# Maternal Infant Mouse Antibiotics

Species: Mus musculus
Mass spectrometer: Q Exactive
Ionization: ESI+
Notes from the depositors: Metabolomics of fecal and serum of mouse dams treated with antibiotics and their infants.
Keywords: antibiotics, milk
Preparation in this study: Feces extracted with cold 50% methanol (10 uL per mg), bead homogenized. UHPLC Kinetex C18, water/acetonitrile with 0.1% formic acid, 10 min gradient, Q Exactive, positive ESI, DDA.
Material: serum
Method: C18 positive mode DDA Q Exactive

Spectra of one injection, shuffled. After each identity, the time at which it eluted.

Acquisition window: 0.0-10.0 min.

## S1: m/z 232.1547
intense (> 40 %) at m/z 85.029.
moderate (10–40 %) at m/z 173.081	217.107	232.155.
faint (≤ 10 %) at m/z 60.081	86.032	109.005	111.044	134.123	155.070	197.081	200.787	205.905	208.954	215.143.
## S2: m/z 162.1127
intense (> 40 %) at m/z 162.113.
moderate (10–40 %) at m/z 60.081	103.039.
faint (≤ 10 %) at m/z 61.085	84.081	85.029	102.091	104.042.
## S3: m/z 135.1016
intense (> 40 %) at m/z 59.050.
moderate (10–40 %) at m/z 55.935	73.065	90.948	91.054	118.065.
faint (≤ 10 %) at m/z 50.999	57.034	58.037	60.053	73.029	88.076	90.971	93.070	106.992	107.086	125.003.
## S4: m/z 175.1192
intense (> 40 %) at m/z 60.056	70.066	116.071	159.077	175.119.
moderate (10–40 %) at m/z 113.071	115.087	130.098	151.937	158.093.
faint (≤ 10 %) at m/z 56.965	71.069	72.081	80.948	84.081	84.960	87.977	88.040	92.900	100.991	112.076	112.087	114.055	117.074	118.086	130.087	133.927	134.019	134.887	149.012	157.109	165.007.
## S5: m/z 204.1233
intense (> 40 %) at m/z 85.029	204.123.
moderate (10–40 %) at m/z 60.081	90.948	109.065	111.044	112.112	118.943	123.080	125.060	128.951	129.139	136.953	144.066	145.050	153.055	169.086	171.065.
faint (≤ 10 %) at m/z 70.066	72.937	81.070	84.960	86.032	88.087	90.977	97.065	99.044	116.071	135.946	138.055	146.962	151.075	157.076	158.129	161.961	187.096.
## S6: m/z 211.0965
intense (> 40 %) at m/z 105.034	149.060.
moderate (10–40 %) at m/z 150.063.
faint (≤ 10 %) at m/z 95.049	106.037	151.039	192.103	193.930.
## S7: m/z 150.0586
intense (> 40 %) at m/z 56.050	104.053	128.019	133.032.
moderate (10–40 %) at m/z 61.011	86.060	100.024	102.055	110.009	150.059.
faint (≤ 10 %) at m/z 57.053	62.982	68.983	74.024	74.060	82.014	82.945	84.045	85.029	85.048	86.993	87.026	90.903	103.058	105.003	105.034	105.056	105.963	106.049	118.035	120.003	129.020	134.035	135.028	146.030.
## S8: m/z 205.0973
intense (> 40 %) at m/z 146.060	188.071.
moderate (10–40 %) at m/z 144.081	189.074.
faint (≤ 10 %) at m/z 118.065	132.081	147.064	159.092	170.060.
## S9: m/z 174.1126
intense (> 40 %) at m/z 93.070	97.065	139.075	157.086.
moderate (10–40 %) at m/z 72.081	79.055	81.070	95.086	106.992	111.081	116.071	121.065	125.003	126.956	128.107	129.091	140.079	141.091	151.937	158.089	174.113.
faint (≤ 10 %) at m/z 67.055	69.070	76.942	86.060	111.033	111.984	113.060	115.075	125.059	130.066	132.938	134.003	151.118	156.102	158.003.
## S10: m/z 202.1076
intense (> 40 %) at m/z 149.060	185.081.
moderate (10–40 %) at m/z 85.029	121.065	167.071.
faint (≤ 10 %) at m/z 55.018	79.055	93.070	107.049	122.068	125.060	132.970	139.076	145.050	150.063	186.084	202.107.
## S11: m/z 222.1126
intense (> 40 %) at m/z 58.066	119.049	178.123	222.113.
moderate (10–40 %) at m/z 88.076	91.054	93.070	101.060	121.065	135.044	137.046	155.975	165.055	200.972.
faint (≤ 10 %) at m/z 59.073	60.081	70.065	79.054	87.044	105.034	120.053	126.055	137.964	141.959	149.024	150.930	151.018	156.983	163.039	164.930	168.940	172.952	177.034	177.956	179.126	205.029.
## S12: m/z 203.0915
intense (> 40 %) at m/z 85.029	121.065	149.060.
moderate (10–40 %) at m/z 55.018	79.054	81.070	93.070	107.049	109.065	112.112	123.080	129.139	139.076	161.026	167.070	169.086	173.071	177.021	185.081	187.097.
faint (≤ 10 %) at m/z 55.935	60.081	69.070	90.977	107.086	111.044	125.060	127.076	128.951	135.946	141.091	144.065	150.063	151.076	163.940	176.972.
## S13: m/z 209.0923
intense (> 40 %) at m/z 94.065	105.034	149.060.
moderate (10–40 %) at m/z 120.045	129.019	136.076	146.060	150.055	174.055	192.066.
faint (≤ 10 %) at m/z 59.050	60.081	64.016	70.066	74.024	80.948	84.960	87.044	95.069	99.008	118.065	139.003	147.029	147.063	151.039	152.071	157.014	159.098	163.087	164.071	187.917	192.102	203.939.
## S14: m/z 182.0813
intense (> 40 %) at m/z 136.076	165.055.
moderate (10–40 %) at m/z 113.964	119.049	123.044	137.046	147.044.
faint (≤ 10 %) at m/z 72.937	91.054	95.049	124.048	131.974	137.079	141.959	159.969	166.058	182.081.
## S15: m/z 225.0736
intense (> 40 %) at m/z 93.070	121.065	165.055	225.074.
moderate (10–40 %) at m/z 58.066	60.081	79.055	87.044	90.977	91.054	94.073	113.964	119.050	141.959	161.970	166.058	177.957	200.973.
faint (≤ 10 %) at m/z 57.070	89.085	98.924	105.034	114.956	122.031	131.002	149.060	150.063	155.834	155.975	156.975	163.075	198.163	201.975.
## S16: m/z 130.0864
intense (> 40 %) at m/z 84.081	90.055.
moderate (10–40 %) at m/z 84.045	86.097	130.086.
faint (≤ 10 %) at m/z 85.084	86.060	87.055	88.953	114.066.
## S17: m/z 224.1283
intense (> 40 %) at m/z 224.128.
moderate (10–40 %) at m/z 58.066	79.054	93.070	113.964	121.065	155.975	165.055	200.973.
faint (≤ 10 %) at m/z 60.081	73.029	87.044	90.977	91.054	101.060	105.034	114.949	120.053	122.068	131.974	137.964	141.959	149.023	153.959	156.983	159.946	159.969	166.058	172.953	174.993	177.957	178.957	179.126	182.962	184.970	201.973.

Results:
S1 (232.1547): Fragments are those of a acylcarnitine. Mass fits CAR 4:0, C11H21NO4, as [M+H]+. Branching and the place of the chain on the backbone are not determined. RT 0.7 min.
Annotated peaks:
  60.081 C3H10N+ (C8H12O4 lost)
  85.029 C4H5O2+ (C7H17NO2 lost)
  111.044 C6H7O2+ (C5H15NO2 lost)
  155.070 C8H11O3+ (C3H11NO lost)
  173.081 C8H13O4+ (C3H9N lost)
  232.155 precursor
S2 (162.1127): The ion is C7H16NO3+. RT 0.3 min.
Annotated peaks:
  60.081 C3H10N+ (C4H6O3 lost)
  85.029 C4H5O2+ (C3H11NO lost)
  102.091 C5H12NO+ (C2H4O2 lost)
  103.039 C4H7O3+ (C3H9N lost)
  162.113 precursor
S3 (135.1016): Likely formula C6H14O3 ([M+H]+, ion C6H15O3+). Class: Organooxygen compounds. RT 0.6 min.
Ranked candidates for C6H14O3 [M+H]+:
  Diglyme, COCCOCCOC: 0.44
  poly(propylene glycol) macromolecule, CC(O)COC(C)CO: 0.04
  something else: 0.52
Annotated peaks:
  59.050 C3H7O+ (C3H8O2 lost)
  73.029 C3H5O2+ (C3H10O lost)
  73.065 C4H9O+ (C2H6O2 lost)
S4 (175.1192): [M+H]+ of C6H14N4O2. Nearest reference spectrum Arginine, O=C(O)C(N)CCCNC(=N)N; the fit is partial, so an isomer is as likely. Compound class: Carboxylic acids and derivatives. RT 0.3 min.
Annotated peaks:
  70.066 C4H8N+ (C2H7N3O2 lost)
  72.081 C4H10N+ (C2H5N3O2 lost)
  112.087 C5H10N3+ (CH5NO2 lost)
  113.071 C5H9N2O+ (CH6N2O lost)
  115.087 C5H11N2O+ (CH4N2O lost)
  116.071 C5H10NO2+ (CH5N3 lost)
  130.098 C5H12N3O+ (CH3NO lost)
  157.109 C6H13N4O+ (H2O lost)
  158.093 C6H12N3O2+ (NH3 lost)
  175.119 precursor
S5 (204.1233): The ion is C9H18NO4+. RT 0.4 min.
Annotated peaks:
  60.081 C3H10N+ (C6H8O4 lost)
  70.066 C4H8N+ (C5H10O4 lost)
  81.070 C6H9+ (C3H9NO4 lost)
  85.029 C4H5O2+ (C5H13NO2 lost)
  97.065 C6H9O+ (C3H9NO3 lost)
  99.044 C5H7O2+ (C4H11NO2 lost)
  109.065 C7H9O+ (C2H9NO3 lost)
  111.044 C6H7O2+ (C3H11NO2 lost)
  112.112 C7H14N+ (C2H4O4 lost)
  116.071 C5H10NO2+ (C4H8O2 lost)
  123.080 C8H11O+ (CH7NO3 lost)
  125.060 C7H9O2+ (C2H9NO2 lost)
  138.055 C7H8NO2+ (C2H10O2 lost)
  144.066 C6H10NO3+ (C3H8O lost)
  145.050 C6H9O4+ (C3H9N lost)
  151.075 C9H11O2+ (2 H2O + NH3 lost)
  169.086 C9H13O3+ (H2O + NH3 lost)
  187.096 C9H15O4+ (NH3 lost)
  204.123 precursor
S6 (211.0965): Likely formula C11H14O4 ([M+H]+, ion C11H15O4+). Class: Benzene and substituted derivatives. RT 1.0 min.
Ranked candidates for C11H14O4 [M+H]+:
  2-(2-Hydroxyethoxy)ethyl benzoate, O=C(OCCOCCO)c1ccccc1: 0.57
  something else: 0.43
Annotated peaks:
  105.034 C7H5O+ (C4H10O3 lost)
  149.060 C9H9O2+ (C2H6O2 lost)
S7 (150.0586): Methionine, CSCCC(N)C(=O)O; C5H11NO2S, [M+H]+. No standard was run. Class: Carboxylic acids and derivatives. RT 0.3 min.
Ranked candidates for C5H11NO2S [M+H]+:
  Methionine, CSCCC(N)C(=O)O: 0.94
  something else: 0.06
Annotated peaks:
  56.050 C3H6N+ (C2H6O2S lost)
  61.011 C2H5S+ (C3H7NO2 lost)
  74.024 C2H4NO2+ (C3H8S lost)
  74.060 C3H8NO+ (C2H4OS lost)
  86.060 C4H8NO+ (CH4OS lost)
  87.026 C4H7S+ (CH5NO2 lost)
  102.055 C4H8NO2+ (CH4S lost)
  104.053 C4H10NS+ (CH2O2 lost)
  133.032 C5H9O2S+ (NH3 lost)
  150.059 precursor
S8 (205.0973): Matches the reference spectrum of Tryptophan. Formula C11H12N2O2, ion [M+H]+, structure NC(Cc1c[nH]c2ccccc12)C(=O)O. The spectrum does not separate it from O=C(O)CNCc1c[nH]c2ccccc12. Class: Organoheterocyclic compounds / Indoles and derivatives. RT 0.9 min.
Annotated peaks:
  118.065 C8H8N+ (C3H5NO2 lost)
  132.081 C9H10N+ (C2H3NO2 lost)
  144.081 C10H10N+ (CH3NO2 lost)
  146.060 C9H8NO+ (C2H5NO lost)
  159.092 C10H11N2+ (CH2O2 lost)
  170.060 C11H8NO+ (H2O + NH3 lost)
  188.071 C11H10NO2+ (NH3 lost)
S9 (174.1126): Likely formula C8H12O3 ([M+NH4]+, ion C8H16NO3+). RT 1.0 min.
Annotated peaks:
  67.055 C5H7+ (C3H9NO3 lost)
  69.070 C5H9+ (C3H7NO3 lost)
  79.055 C6H7+ (C2H9NO3 lost)
  81.070 C6H9+ (C2H7NO3 lost)
  93.070 C7H9+ (CH7NO3 lost)
  95.086 C7H11+ (CH5NO3 lost)
  97.065 C6H9O+ (C2H7NO2 lost)
  111.081 C7H11O+ (CH5NO2 lost)
  113.060 C6H9O2+ (C2H7NO lost)
  115.075 C6H11O2+ (C2H5NO lost)
  121.065 C8H9O+ (2 H2O + NH3 lost)
  125.059 C7H9O2+ (CH7NO lost)
  129.091 C7H13O2+ (CH3NO lost)
  139.075 C8H11O2+ (H2O + NH3 lost)
  156.102 C8H14NO2+ (H2O lost)
  157.086 C8H13O3+ (NH3 lost)
  174.113 precursor
S10 (202.1076): The ion is C9H16NO4+. RT 1.1 min.
Annotated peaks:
  85.029 C4H5O2+ (C5H11NO2 lost)
  107.049 C7H7O+ (C2H9NO3 lost)
  121.065 C8H9O+ (CH7NO3 lost)
  139.076 C8H11O2+ (CH5NO2 lost)
  149.060 C9H9O2+ (2 H2O + NH3 lost)
  167.071 C9H11O3+ (H2O + NH3 lost)
  185.081 C9H13O4+ (NH3 lost)
  202.107 precursor
S11 (222.1126): The ion is C12H16NO3+. RT 0.3 min.
Annotated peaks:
  58.066 C3H8N+ (C9H8O3 lost)
  60.081 C3H10N+ (C9H6O3 lost)
  70.065 C4H8N+ (C8H8O3 lost)
  79.054 C6H7+ (C6H9NO3 lost)
  87.044 C4H7O2+ (C8H9NO lost)
  88.076 C4H10NO+ (C8H6O2 lost)
  91.054 C7H7+ (C5H9NO3 lost)
  93.070 C7H9+ (C5H7NO3 lost)
  101.060 C5H9O2+ (C7H7NO lost)
  105.034 C7H5O+ (C5H11NO2 lost)
  119.049 C8H7O+ (C4H9NO2 lost)
  121.065 C8H9O+ (C4H7NO2 lost)
  126.055 C6H8NO2+ (C6H8O lost)
  135.044 C8H7O2+ (C4H9NO lost)
  149.024 C8H5O3+ (C4H11N lost)
  163.039 C9H7O3+ (C3H9N lost)
  165.055 C9H9O3+ (C3H7N lost)
  178.123 C11H16NO+ (CO2 lost)
  222.113 precursor
S12 (203.0915): The ion is C9H15O5+. RT 0.5 min.
Annotated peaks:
  55.018 C3H3O+ (C6H12O4 lost)
  69.070 C5H9+ (C4H6O5 lost)
  79.054 C6H7+ (C3H8O5 lost)
  81.070 C6H9+ (C3H6O5 lost)
  85.029 C4H5O2+ (C5H10O3 lost)
  93.070 C7H9+ (C2H6O5 lost)
  107.049 C7H7O+ (C2H8O4 lost)
  107.086 C8H11+ (CH4O5 lost)
  109.065 C7H9O+ (C2H6O4 lost)
  111.044 C6H7O2+ (C3H8O3 lost)
  121.065 C8H9O+ (CH6O4 lost)
  123.080 C8H11O+ (CH4O4 lost)
  125.060 C7H9O2+ (C2H6O3 lost)
  127.076 C7H11O2+ (C2H4O3 lost)
  139.076 C8H11O2+ (CH2O2 + H2O lost)
  141.091 C8H13O2+ (CH2O3 lost)
  149.060 C9H9O2+ (3 H2O lost)
  167.070 C9H11O3+ (2 H2O lost)
  185.081 C9H13O4+ (H2O lost)
S13 (209.0923): Kynurenine, Nc1ccccc1C(=O)CC(N)C(=O)O; C10H12N2O3, [M+H]+. No standard was run. RT 0.5 min.
Ranked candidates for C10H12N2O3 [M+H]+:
  Kynurenine, Nc1ccccc1C(=O)CC(N)C(=O)O: 0.93
  something else: 0.07
Annotated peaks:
  70.066 C4H8N+ (C6H5NO3 lost)
  74.024 C2H4NO2+ (C8H9NO lost)
  87.044 C4H7O2+ (C6H6N2O lost)
  94.065 C6H8N+ from *c1ccccc1N
  99.008 C4H3O3+ (C6H10N2 lost)
  105.034 C7H5O+ benzoyl
  118.065 C8H8N+ (C2H5NO3 lost)
  120.045 C7H6NO+ from *C(=O)c1ccccc1N
  136.076 C8H10NO+ from *CC(=O)c1ccccc1N
  146.060 C9H8NO+ (CH5NO2 lost)
  149.060 C9H9O2+ (CH4N2O lost)
  150.055 C8H8NO2+ (C2H5NO lost)
  151.039 C8H7O3+ (C2H6N2 lost)
  163.087 C9H11N2O+ (CH2O2 lost)
  164.071 C9H10NO2+ (CH3NO lost)
  174.055 C10H8NO2+ (H2O + NH3 lost)
  192.066 C10H10NO3+ (NH3 lost)
S14 (182.0813): Tyrosine, NC(Cc1ccc(O)cc1)C(=O)O; C9H11NO3, [M+H]+. No standard was run. Class: Carboxylic acids and derivatives. RT 0.4 min.
Ranked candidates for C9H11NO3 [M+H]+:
  Tyrosine, NC(Cc1ccc(O)cc1)C(=O)O: 0.91
  something else: 0.09
Annotated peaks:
  91.054 C7H7+ benzyl/tropylium
  119.049 C8H7O+ (CH5NO2 lost)
  123.044 C7H7O2+ (C2H5NO lost)
  136.076 C8H10NO+ tyrosine immonium
  147.044 C9H7O2+ (H2O + NH3 lost)
  165.055 C9H9O3+ (NH3 lost)
  182.081 precursor
S15 (225.0736): The ion is C9H14NaO5+. This ion alone may not settle the call. RT 0.7 min.
Annotated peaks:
  57.070 C4H9+ (C5H5NaO5 lost)
  79.055 C6H7+ (C3H7NaO5 lost)
  87.044 C4H7O2+ (C5H7NaO3 lost)
  91.054 C7H7+ (C2H7NaO5 lost)
  93.070 C7H9+ (C2H5NaO5 lost)
  105.034 C7H5O+ (C2H9NaO4 lost)
  119.050 C8H7O+ (CH7NaO4 lost)
  121.065 C8H9O+ (CH5NaO4 lost)
  149.060 C9H9O2+ (H5NaO3 lost)
  165.055 C9H9O3+ (H5NaO2 lost)
  225.074 precursor
S16 (130.0864): The ion is C6H12NO2+. Class: Carboxylic acids and derivatives. RT 0.2 min.
Annotated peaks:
  84.045 C4H6NO+ (C2H6O lost)
  84.081 C5H10N+ (CH2O2 lost)
  86.060 C4H8NO+ (C2H4O lost)
  86.097 C5H12N+ (CO2 lost)
  90.055 C3H8NO2+ (C3H4 lost)
  130.086 precursor
S17 (224.1283): The ion is C12H18NO3+. RT 0.7 min.
Annotated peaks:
  58.066 C3H8N+ (C9H10O3 lost)
  60.081 C3H10N+ (C9H8O3 lost)
  79.054 C6H7+ (C6H11NO3 lost)
  87.044 C4H7O2+ (C8H11NO lost)
  91.054 C7H7+ (C5H11NO3 lost)
  93.070 C7H9+ (C5H9NO3 lost)
  101.060 C5H9O2+ (C7H9NO lost)
  105.034 C7H5O+ (C5H13NO2 lost)
  121.065 C8H9O+ (C4H9NO2 lost)
  165.055 C9H9O3+ (C3H9N lost)
  224.128 precursor
